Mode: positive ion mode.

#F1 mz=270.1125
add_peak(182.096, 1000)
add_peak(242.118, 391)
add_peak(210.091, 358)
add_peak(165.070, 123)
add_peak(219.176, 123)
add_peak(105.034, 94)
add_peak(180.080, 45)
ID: Likely formula C16H15NO3 ([M+H]+, ion C16H16NO3+). Eluted at 3.9 min.
Fragment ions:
- 105.034 C7H5O+
- 165.070 C13H9+
- 180.080 C13H10N+ (loss of C3H6O3)
- 182.096 C13H12N+ (loss of C3H4O3)
- 210.091 C14H12NO+ (loss of C2H4O2)
- 242.118 C15H16NO2+ (loss of CO)

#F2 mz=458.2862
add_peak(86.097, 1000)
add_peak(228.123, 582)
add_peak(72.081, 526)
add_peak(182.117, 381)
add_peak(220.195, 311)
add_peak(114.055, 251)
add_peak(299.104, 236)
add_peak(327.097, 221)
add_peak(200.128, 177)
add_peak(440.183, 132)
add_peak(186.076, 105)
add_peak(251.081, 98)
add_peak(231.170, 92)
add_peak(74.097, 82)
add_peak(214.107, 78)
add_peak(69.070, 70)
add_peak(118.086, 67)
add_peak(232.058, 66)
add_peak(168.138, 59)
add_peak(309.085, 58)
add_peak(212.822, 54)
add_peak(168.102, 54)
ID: Likely formula C22H39N3O7 ([M+H]+, ion C22H40N3O7+). Likely class: Carboxylic acids and derivatives. Eluted at 3.9 min.
Fragment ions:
- 69.070 C5H9+
- 72.081 C4H10N+
- 74.097 C4H12N+
- 86.097 C5H12N+
- 114.055 C5H8NO2+
- 118.086 C5H12NO2+
- 168.102 C9H14NO2+
- 168.138 C10H18NO+
- 182.117 C10H16NO2+
- 186.076 C8H12NO4+
- 214.107 C10H16NO4+
- 228.123 C11H18NO4+
- 232.058 C7H10N3O6+
- 251.081 C15H11N2O2+

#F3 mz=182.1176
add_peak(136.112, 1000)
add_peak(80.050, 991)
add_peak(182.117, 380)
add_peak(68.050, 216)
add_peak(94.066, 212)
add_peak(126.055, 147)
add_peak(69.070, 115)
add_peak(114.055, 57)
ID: Ion formula C10H16NO2+; adduct and structure open. Likely class: Carboxylic acids and derivatives. Possibly formed in the source. Eluted at 3.9 min.
Fragment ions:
- 68.050 C4H6N+
- 69.070 C5H9+
- 80.050 C5H6N+
- 94.066 C6H8N+ (loss of C4H8O2)
- 114.055 C5H8NO2+ (loss of C5H8)
- 126.055 C6H8NO2+ (loss of C4H8)
- 136.112 C9H14N+ (loss of CH2O2)
- 182.117 C10H16NO2+ precursor

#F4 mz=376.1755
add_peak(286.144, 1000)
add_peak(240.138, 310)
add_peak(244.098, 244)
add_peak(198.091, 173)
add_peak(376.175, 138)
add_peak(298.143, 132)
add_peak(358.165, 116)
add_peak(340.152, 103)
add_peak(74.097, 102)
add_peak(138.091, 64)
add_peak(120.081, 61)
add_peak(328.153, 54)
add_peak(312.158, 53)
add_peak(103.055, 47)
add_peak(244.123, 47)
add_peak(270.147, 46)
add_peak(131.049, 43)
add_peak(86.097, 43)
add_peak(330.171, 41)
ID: Ion formula C20H26NO6+; adduct and structure open. Eluted at 3.9 min.
Fragment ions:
- 74.097 C4H12N+
- 86.097 C5H12N+
- 103.055 C8H7+
- 120.081 C8H10N+
- 131.049 C9H7O+
- 138.091 C8H12NO+
- 198.091 C13H12NO+
- 240.138 C16H18NO+
- 244.098 C14H14NO3+
- 286.144 C17H20NO3+ (loss of C3H6O3)
- 330.171 C19H24NO4+ (loss of CH2O2)
- 358.165 C20H24NO5+ (loss of H2O)
- 376.175 C20H26NO6+ precursor

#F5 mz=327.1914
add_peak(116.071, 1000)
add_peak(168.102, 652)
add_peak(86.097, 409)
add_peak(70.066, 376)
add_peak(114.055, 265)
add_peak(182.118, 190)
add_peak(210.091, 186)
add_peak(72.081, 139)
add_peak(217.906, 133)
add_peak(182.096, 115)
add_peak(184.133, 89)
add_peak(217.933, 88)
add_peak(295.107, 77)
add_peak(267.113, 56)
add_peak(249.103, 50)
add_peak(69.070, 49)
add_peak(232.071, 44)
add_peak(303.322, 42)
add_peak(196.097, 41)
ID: Likely formula C16H26N2O5 ([M+H]+, ion C16H27N2O5+). Eluted at 3.9 min.
Fragment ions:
- 69.070 C5H9+
- 70.066 C4H8N+
- 72.081 C4H10N+
- 86.097 C5H12N+
- 114.055 C5H8NO2+
- 116.071 C5H10NO2+
- 168.102 C9H14NO2+
- 182.096 C13H12N+
- 182.118 C10H16NO2+
- 184.133 C10H18NO2+
- 196.097 C10H14NO3+
- 210.091 C14H12NO+

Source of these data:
Organisms in the study include: Botrytis cinerea, Bacillus subtilis
Instrument: Q Exactive HF
Preparation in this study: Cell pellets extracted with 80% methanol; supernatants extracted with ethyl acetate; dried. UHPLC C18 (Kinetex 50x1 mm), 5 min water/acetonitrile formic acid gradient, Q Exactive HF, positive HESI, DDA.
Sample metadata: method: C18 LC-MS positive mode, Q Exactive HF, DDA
Dataset: Botrytis-Bacillus - Interaction
Tags: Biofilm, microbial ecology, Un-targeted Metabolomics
